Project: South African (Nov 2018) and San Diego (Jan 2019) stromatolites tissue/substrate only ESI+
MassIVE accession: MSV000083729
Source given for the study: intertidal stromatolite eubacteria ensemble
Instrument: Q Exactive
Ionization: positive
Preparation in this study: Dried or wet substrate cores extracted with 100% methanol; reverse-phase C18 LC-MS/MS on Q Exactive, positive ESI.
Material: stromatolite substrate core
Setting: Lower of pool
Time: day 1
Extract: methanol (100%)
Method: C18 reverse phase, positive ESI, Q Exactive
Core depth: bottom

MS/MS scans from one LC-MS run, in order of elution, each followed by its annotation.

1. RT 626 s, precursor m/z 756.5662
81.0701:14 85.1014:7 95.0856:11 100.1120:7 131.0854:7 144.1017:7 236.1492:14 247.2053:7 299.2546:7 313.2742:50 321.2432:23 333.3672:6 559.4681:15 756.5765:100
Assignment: Formula only (level 4): ion C42H78NO10+; adduct uncertain.
Annotated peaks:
81.0701: C6H9+
85.1014: C6H13+
95.0856: C7H11+
100.1120: C6H14N+
131.0854: C10H11+
144.1017: C7H14NO2+
236.1492: C10H22NO5+
247.2053: C17H27O+
313.2742: C19H37O3+
321.2432: C20H33O3+

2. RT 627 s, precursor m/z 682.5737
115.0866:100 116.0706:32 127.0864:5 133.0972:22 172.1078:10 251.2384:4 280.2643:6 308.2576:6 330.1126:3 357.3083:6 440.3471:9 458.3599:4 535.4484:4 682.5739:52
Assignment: Ion C39H76N3O6+, likely [M+H]+ of C39H75N3O6; structure open. Likely class: Carboxylic acids and derivatives.
Annotated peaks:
115.0866: C5H11N2O+
116.0706: C5H10NO2+
127.0864: C6H11N2O+
133.0972: C5H13N2O2+
172.1078: C7H14N3O2+
280.2643: C18H34NO+
308.2576: C19H34NO2+
440.3471: C24H46N3O4+
458.3599: C24H48N3O5+
682.5739: C39H76N3O6+ (precursor)
Ranked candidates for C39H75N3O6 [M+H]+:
CC(C)CCCCCCCCCCCC(=O)OC(CCCCCCCCCCCC(C)C)CC(=O)NCC(=O)NC(CCCN)C(=O)O (in silico) 0.21
not listed 0.79

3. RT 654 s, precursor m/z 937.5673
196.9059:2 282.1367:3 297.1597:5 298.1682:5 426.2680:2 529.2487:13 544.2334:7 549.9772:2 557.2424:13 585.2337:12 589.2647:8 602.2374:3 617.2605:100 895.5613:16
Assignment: Unassigned.
